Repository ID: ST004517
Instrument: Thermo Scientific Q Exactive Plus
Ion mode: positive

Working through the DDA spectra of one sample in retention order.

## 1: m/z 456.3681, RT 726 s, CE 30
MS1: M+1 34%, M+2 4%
59.0505 [14]; 60.0821 [13]; 81.0711 [11]; 85.0296 [60]; 93.0699 [8] (C7H9+); 95.0855 [14] (C7H11+); 107.0856 [9] (C8H11+); 121.1012 [15] (C9H13+); 129.0909 [20] (C7H13O2+); 135.1168 [13] (C10H15+); 145.1013 [11] (C11H13+); 147.1169 [9] (C11H15+); 159.1169 [9] (C12H15+); 161.1328 [8] (C12H17+); 213.1638 [8] (C16H21+); 253.1949 [10]; 277.2164 [10]; 349.2889 [12]; 367.2998 [19] (C26H39O+ loss of H11NO4); 385.3101 [100] (C26H41O2+ loss of H9NO3); 386.3134 [13]; 403.3207 [47] (C26H43O3+ loss of 2 H2O + NH3)
Interpretation: Level 3: CAR 19:1;O | C26H49NO5 | [M+H]+. Only the carbons, unsaturation and extra oxygens of the chain are known.

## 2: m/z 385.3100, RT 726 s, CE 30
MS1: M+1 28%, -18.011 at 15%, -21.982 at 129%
81.0701 [12] (C6H9+); 93.0699 [9] (C7H9+); 95.0855 [15] (C7H11+); 105.0699 [9] (C8H9+); 107.0855 [12] (C8H11+); 109.1012 [9] (C8H13+); 119.0855 [8] (C9H11+); 121.1012 [8] (C9H13+); 129.0909 [13] (C7H13O2+); 133.1011 [9]; 135.1167 [9] (C10H15+); 145.1012 [12] (C11H13+); 147.1168 [11] (C11H15+); 159.1169 [10] (C12H15+); 161.1326 [10] (C12H17+); 213.1640 [9] (C16H21+); 215.1797 [8] (C16H23+); 227.1794 [8] (C17H23+); 253.1952 [9] (C19H25+); 349.2892 [12] (C26H37+ loss of 2 H2O); 367.2996 [14] (C26H39O+ loss of H2O); 385.3100 [100] (C26H41O2+ (precursor))
Interpretation: Composition C26H41O2+; not identified further. Estimated probability 1.00.

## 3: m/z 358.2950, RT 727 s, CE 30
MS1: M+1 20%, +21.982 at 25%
55.0551 [3]; 62.0606 [100] (C2H8NO+); 67.0548 [10] (C5H7+); 69.0704 [6] (C5H9+); 81.0703 [14] (C6H9+); 83.0858 [4]; 93.0700 [5] (C7H9+); 95.0856 [11] (C7H11+); 105.0702 [4]; 107.0855 [7] (C8H11+); 109.1015 [7] (C8H13+); 119.0851 [3]; 121.1012 [7] (C9H13+); 135.1171 [9] (C10H15+); 159.1174 [4]; 216.1595 [4] (C11H22NO3+); 261.2201 [4]; 267.8733 [5]; 322.2742 [53] (C20H36NO2+ loss of 2 H2O); 323.2589 [4] (C20H35O3+ loss of H2O + NH3); 340.2845 [50] (C20H38NO3+ loss of H2O); 341.2468 [5]
Interpretation: Composition C20H40NO4+; not identified further. Estimated probability 0.99.

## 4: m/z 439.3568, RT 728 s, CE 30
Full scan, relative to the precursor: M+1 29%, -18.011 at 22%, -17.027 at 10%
59.0497 [52] (C3H7O+); 81.0701 [32] (C6H9+); 95.0855 [49] (C7H11+); 101.0596 [100] (C5H9O2+); 107.0856 [25] (C8H11+); 109.1011 [27] (C8H13+); 111.0805 [16] (C7H11O+); 119.0854 [28] (C9H11+); 121.1011 [24] (C9H13+); 133.1010 [20]; 135.1167 [26] (C10H15+); 145.1014 [19] (C11H13+); 147.1163 [16] (C11H15+); 149.1321 [19] (C11H17+); 159.1169 [23] (C12H15+); 161.1323 [16] (C12H17+); 189.1632 [18] (C14H21+); 215.1800 [18] (C16H23+); 219.1742 [20] (C15H23O+); 385.3093 [25] (C26H41O2+ loss of C4H6); 421.3473 [42] (C30H45O+ loss of H2O); 439.3565 [83] (C30H47O2+ (precursor))
Interpretation: Composition C30H47O2+; not identified further. Estimated probability 0.99.

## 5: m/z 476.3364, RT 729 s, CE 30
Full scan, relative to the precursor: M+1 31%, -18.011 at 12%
56.0501 [8] (C3H6N+); 59.0497 [9] (C3H7O+); 73.0288 [6] (C3H5O2+); 74.0605 [34] (C3H8NO+); 81.0701 [8] (C6H9+); 85.0649 [7] (C5H9O+); 89.0596 [13]; 95.0855 [9] (C7H11+); 102.0549 [31] (C4H8NO2+); 107.0854 [7] (C8H11+); 120.0655 [100] (C4H10NO3+); 147.1165 [6] (C11H15+); 159.1167 [7] (C12H15+); 161.1324 [7] (C12H17+); 201.1639 [9] (C15H21+); 206.0575 [10]; 215.1794 [7] (C16H23+); 321.2563 [14]; 339.2690 [22] (C24H35O+); 458.3264 [93] (C28H44NO4+ loss of H2O); 459.3293 [12]; 476.3397 [18] (C28H46NO5+ (precursor))
Interpretation: Composition C28H46NO5+; not identified further. Estimated probability 1.00.

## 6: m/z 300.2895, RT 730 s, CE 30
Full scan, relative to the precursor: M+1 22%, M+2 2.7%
57.0705 [3] (C4H9+); 70.0655 [2] (C4H8N+); 71.0860 [2] (C5H11+); 75.0701 [1]; 83.0858 [1]; 84.0810 [1]; 85.1013 [1] (C6H13+); 88.0756 [1] (C4H10NO+); 114.0913 [6] (C6H12NO+); 130.0861 [1] (C6H12NO2+); 132.1018 [16] (C6H14NO2+); 197.8917 [1]; 215.9020 [1]; 253.8806 [1]; 254.8883 [1]; 256.2629 [1] (C16H34NO+ loss of C2H4O); 276.8969 [1]; 300.2897 [100] (C18H38NO2+ (precursor))
Interpretation: Composition C18H38NO2+; not identified further. Estimated probability 1.00.

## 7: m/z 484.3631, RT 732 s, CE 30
59.0498 [78] (C3H7O+); 73.0288 [15] (C3H5O2+); 87.0442 [46] (C4H7O2+); 89.0598 [34]; 101.0598 [53] (C5H9O2+); 103.0390 [7] (C4H7O3+); 103.0753 [12] (C5H11O2+); 117.0910 [8] (C6H13O2+); 131.0704 [31] (C6H11O3+); 133.0860 [16]; 162.1125 [100] (C7H16NO3+); 177.1122 [9]; 184.0443 [15]; 189.1123 [28] (C9H17O4+); 193.0495 [12] (C10H9O4+); 206.0574 [38] (C11H10O4+•); 302.0784 [7]; 395.2964 [8]; 413.3049 [41] (C27H41O3+ loss of H9NO3); 426.1925 [9]; 431.3184 [26]; 449.2755 [10]
Interpretation: Composition C27H50NO6+; not identified further. Estimated probability 0.91.

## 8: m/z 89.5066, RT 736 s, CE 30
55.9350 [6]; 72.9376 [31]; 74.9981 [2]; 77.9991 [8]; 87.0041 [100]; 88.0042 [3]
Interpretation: Unassigned.

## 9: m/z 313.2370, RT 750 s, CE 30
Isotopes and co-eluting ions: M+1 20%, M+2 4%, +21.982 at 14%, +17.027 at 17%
67.0549 [46] (C5H7+); 68.0516 [34]; 68.0555 [24]; 69.0705 [35] (C5H9+); 71.0497 [25] (C4H7O+); 79.0547 [25] (C6H7+); 81.0702 [68] (C6H9+); 83.0858 [28] (C6H11+); 91.0542 [28] (C7H7+); 93.0698 [46] (C7H9+); 95.0855 [85] (C7H11+); 107.0856 [39] (C8H11+); 109.1015 [37] (C8H13+); 113.0962 [25] (C7H13O+); 119.0855 [57] (C9H11+); 121.1010 [46] (C9H13+); 135.1173 [29] (C10H15+); 151.0751 [24] (C9H11O2+); 159.1167 [21] (C12H15+); 209.1536 [21] (C13H21O2+); 277.2169 [100] (C18H29O2+ loss of 2 H2O); 308.9000 [21]
Interpretation: Composition C18H33O4+; not identified further. Estimated probability 1.00.

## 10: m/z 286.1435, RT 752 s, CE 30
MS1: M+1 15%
57.0706 [4] (C4H9+); 62.0607 [7] (C2H8NO+); 69.0703 [4] (C5H9+); 71.0861 [3]; 84.0809 [3]; 86.0966 [2]; 112.0758 [7] (C6H10NO+); 115.0545 [4] (C9H7+); 135.0440 [19] (C8H7O2+); 143.0491 [7] (C10H7O+); 171.0442 [6] (C11H7O2+); 173.0600 [4] (C11H9O2+); 201.0546 [100] (C12H9O3+ loss of C5H11N); 202.0578 [5]; 206.8875 [2]; 212.2376 [9]; 224.8990 [4]; 230.2480 [48]; 231.2511 [3]; 262.8778 [2]; 268.2641 [4]; 286.1440 [96] (C17H20NO3+ (precursor))
Interpretation: Composition C17H20NO3+; not identified further. Likely class: Benzodioxoles. Estimated probability 1.00.

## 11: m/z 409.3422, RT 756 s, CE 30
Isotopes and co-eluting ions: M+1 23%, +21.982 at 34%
59.0498 [6] (C3H7O+); 67.0549 [4] (C5H7+); 69.0705 [3]; 81.0702 [6] (C6H9+); 84.0810 [100] (C5H10N+); 95.0857 [4]; 101.0598 [4]; 109.1014 [3]; 129.1022 [42] (C6H13N2O+); 130.0863 [35] (C6H12NO2+); 147.1129 [19] (C6H15N2O2+); 356.2665 [4]; 374.2762 [4]; 391.3329 [2]; 409.3428 [86] (C24H45N2O3+ (precursor))
Interpretation: C24H45N2O3+; most likely C24H44N2O3 as [M+H]+. No structure assigned. Likely class: Carboxylic acids and derivatives. Estimated probability 0.97.

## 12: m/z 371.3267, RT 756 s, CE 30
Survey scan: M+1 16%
57.0705 [3]; 71.0859 [3]; 85.0286 [4] (C4H5O2+); 95.0854 [2]; 129.0545 [2]; 147.0653 [3]; 268.2634 [100] (C17H34NO+); 269.2668 [8]; 371.3263 [6] (C21H43N2O3+ (precursor))
Interpretation: Composition C21H43N2O3+; not identified further. Estimated probability 1.00.

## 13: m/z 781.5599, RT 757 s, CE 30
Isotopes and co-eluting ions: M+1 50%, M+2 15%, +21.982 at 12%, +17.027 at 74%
81.0702 [5] (C6H9+); 89.0598 [11]; 95.0855 [6] (C7H11+); 101.0597 [5] (C5H9O2+); 107.0855 [6] (C8H11+); 133.0859 [6]; 145.1013 [5] (C11H13+); 147.1168 [6] (C11H15+); 159.1169 [10] (C12H15+); 173.1325 [7] (C13H17+); 193.0494 [5] (C10H9O4+); 199.1481 [8] (C15H19+); 213.1637 [6] (C16H21+); 319.2422 [10] (C24H31+); 337.2526 [42] (C24H33O+); 338.2561 [5]; 355.2632 [100] (C24H35O2+); 356.2667 [14]; 373.2737 [87] (C24H37O3+); 374.2770 [13]; 391.2841 [76] (C24H39O4+); 392.2877 [11]
Interpretation: Composition C48H77O8+; not identified further. Likely class: Steroids and steroid derivatives. Estimated probability 0.98.

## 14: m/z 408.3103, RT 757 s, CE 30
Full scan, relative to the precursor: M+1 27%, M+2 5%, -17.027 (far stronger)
81.0702 [7] (C6H9+); 84.0810 [12]; 95.0855 [7] (C7H11+); 107.0854 [7] (C8H11+); 109.1010 [5] (C8H13+); 119.0855 [5] (C9H11+); 133.1009 [6]; 145.1015 [5] (C11H13+); 147.1170 [7] (C11H15+); 159.1169 [9] (C12H15+); 161.1326 [6] (C12H17+); 173.1329 [6] (C13H17+); 199.1485 [5] (C15H19+); 319.2425 [10] (C24H31+ loss of H11NO4); 337.2525 [37] (C24H33O+ loss of H9NO3); 338.2569 [6]; 355.2632 [100] (C24H35O2+ loss of 2 H2O + NH3); 356.2669 [12]; 373.2739 [96] (C24H37O3+ loss of H2O + NH3); 374.2763 [10]; 391.2843 [61] (C24H39O4+ loss of NH3); 392.2870 [8]
Interpretation: Composition C24H42NO4+; not identified further. Likely class: Steroids and steroid derivatives. Estimated probability 1.00.

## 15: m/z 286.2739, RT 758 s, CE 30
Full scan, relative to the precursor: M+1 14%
55.0550 [2] (C4H7+); 56.0502 [6] (C3H6N+); 57.0705 [6] (C4H9+); 60.0450 [11] (C2H6NO+); 67.0548 [2] (C5H7+); 69.0704 [6] (C5H9+); 71.0860 [4] (C5H11+); 81.0702 [5] (C6H9+); 83.0858 [4] (C6H11+); 85.1014 [3] (C6H13+); 86.0602 [3] (C4H8NO+); 95.0855 [6] (C7H11+); 97.1013 [2] (C7H13+); 109.1012 [3] (C8H13+); 226.2531 [2] (C15H32N+ loss of C2H4O2); 230.2484 [3] (C14H32NO+ loss of C3H4O); 240.2688 [8] (C16H34N+ loss of CH2O2); 250.2532 [2] (C17H32N+ loss of 2 H2O); 256.2635 [28] (C16H34NO+ loss of CH2O); 257.2671 [2]; 268.2635 [20] (C17H34NO+ loss of H2O); 286.2744 [100] (C17H36NO2+ (precursor))
Interpretation: Composition C17H36NO2+; not identified further. Likely class: Organooxygen compounds. Estimated probability 1.00.

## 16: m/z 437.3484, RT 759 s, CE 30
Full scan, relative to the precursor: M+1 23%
59.0497 [2] (C3H7O+); 60.0562 [4]; 67.0548 [3] (C5H7+); 70.0656 [19] (C4H8N+); 71.0496 [1] (C4H7O+); 72.0814 [2] (C4H10N+); 81.0701 [4] (C6H9+); 95.0855 [4] (C7H11+); 109.1011 [2] (C8H13+); 112.0869 [9] (C5H10N3+); 113.0709 [2] (C5H9N2O+); 114.1026 [2] (C5H12N3+); 115.0865 [6] (C5H11N2O+); 116.0706 [13] (C5H10NO2+); 121.1011 [1] (C9H13+); 130.0973 [3] (C5H12N3O+); 158.0924 [20] (C6H12N3O2+); 175.1189 [11] (C6H15N4O2+); 303.1199 [2]; 378.3005 [5] (C23H40NO3+ loss of CH5N3); 420.3218 [5] (C24H42N3O3+ loss of NH3); 437.3486 [100] (C24H45N4O3+ (precursor))
Interpretation: C24H45N4O3+; most likely C24H44N4O3 as [M+H]+. No structure assigned. Likely class: Carboxylic acids and derivatives. Estimated probability 0.99.

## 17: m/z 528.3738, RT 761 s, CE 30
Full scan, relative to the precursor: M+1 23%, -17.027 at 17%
57.0342 [7] (C3H5O+); 59.0498 [100] (C3H7O+); 87.0442 [25] (C4H7O2+); 89.0597 [3]; 99.0805 [2]; 115.0754 [3]; 117.0910 [38] (C6H13O2+); 175.1329 [21] (C9H19O3+); 203.1280 [2]; 233.1749 [10] (C12H25O4+); 291.2174 [3]; 511.3477 [8] (C25H51O10+ loss of NH3); 528.3754 [9] (C25H54NO10+ (precursor))
Interpretation: C25H54NO10+; most likely C25H50O10 as [M+NH4]+. No structure assigned. Likely class: Organooxygen compounds. Estimated probability 0.82.

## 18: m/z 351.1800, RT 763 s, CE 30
69.9604 [12]; 72.0810 [20]; 81.0702 [15] (C6H9+); 101.0595 [95] (C5H9O2+); 119.0858 [44] (C9H11+); 132.8968 [14]; 132.9586 [12]; 158.9745 [14]; 195.1171 [12]; 197.0806 [100] (C10H13O4+); 235.0957 [16] (C13H15O4+); 333.1703 [53] (C19H25O5+ loss of H2O); 351.1794 [20] (C19H27O6+ (precursor))
Interpretation: Tentative composition C19H27O6+. Estimated probability 0.65.

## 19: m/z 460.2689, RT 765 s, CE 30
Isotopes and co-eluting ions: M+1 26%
59.0498 [2]; 69.0340 [4] (C4H5O+); 107.0856 [7] (C8H11+); 111.0441 [2]; 119.0856 [100] (C9H11+); 120.0890 [5]; 129.0549 [3]; 135.0804 [23] (C9H11O+); 281.1385 [4] (C15H21O5+); 415.2116 [18] (C24H31O6+ loss of C2H7N); 416.2165 [3]; 460.2692 [5] (C26H38NO6+ (precursor))
Interpretation: The ion is best explained as C26H38NO6+.

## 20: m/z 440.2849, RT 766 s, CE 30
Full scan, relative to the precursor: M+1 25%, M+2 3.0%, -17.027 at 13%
57.0342 [2]; 59.0498 [19] (C3H7O+); 87.0442 [100] (C4H7O2+); 101.0597 [6] (C5H9O2+); 145.0860 [2]; 203.1278 [8] (C10H19O4+); 299.2585 [4] (C18H35O3+); 440.2848 [8] (C20H42NO9+ (precursor))
Interpretation: Level 4: C20H38O9 | [M+NH4]+.

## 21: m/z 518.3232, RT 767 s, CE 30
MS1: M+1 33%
59.0497 [8] (C3H7O+); 60.0813 [11] (C3H10N+); 67.0549 [2]; 71.0735 [2]; 86.0966 [29] (C5H12N+); 87.0439 [4] (C4H7O2+); 89.0597 [4]; 101.0598 [3]; 104.0707 [7] (C4H10NO2+); 104.1069 [95] (C5H14NO+); 117.0909 [2]; 119.0855 [7] (C9H11+); 124.9998 [12] (C2H6O4P+); 133.0857 [3]; 184.0464 [2]; 184.0733 [100] (C5H15NO4P+); 193.0495 [2]; 206.0574 [3]; 472.1361 [3]; 473.1291 [2]; 500.3135 [7] (C26H47NO6P+ loss of H2O); 518.3237 [64] (C26H49NO7P+ (precursor))
Interpretation: Lipid: LPC 18:3 (C26H48NO7P, [M+H]+). The chain is known only by its carbons and double bonds.

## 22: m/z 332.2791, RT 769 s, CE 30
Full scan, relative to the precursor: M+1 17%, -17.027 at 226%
67.0548 [31] (C5H7+); 69.0704 [21] (C5H9+); 79.0547 [10] (C6H7+); 81.0702 [52] (C6H9+); 83.0858 [11] (C6H11+); 93.0700 [10] (C7H9+); 95.0855 [48] (C7H11+); 97.0648 [11] (C6H9O+); 97.1014 [19] (C7H13+); 98.9841 [12]; 107.0856 [17] (C8H11+); 109.1012 [28] (C8H13+); 121.1012 [15] (C9H13+); 123.1168 [15] (C9H15+); 125.0962 [11] (C8H13O+); 135.1167 [12] (C10H15+); 137.1328 [12] (C10H17+); 139.1116 [11] (C9H15O+); 151.0757 [14] (C9H11O2+); 189.1129 [14] (C9H17O4+); 279.2321 [100] (C18H31O2+ loss of 2 H2O + NH3); 297.2429 [26] (C18H33O3+ loss of H2O + NH3)
Interpretation: C18H38NO4+; most likely C18H34O4 as [M+NH4]+. No structure assigned. Likely class: Fatty Acyls. Estimated probability 0.93.

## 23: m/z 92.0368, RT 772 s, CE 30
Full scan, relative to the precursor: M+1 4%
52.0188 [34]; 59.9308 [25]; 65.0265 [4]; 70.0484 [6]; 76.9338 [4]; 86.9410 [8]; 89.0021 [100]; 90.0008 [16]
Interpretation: Unknown.

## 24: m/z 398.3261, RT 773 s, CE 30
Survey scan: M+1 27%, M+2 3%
60.0814 [11] (C3H10N+); 69.0704 [2]; 85.0286 [100] (C4H5O2+); 95.0855 [2]; 119.0856 [3]; 144.1019 [3]; 339.2531 [4] (C20H35O4+ loss of C3H9N); 398.3262 [81] (C23H44NO4+ (precursor))
Interpretation: Fragments are those of a acylcarnitine. Mass fits CAR 16:1, C23H43NO4, as [M+H]+. Double-bond position and branching are not determined.

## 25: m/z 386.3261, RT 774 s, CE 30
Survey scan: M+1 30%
57.0706 [3]; 60.0814 [9] (C3H10N+); 71.0861 [4]; 81.0702 [4]; 85.0286 [100] (C4H5O2+); 85.1017 [4]; 95.0856 [2]; 109.1012 [3]; 327.2527 [5] (C19H35O4+ loss of C3H9N); 386.3265 [68] (C22H44NO4+ (precursor))
Interpretation: Fragments are those of a acylcarnitine. Mass fits CAR 15:0, C22H43NO4, as [M+H]+.
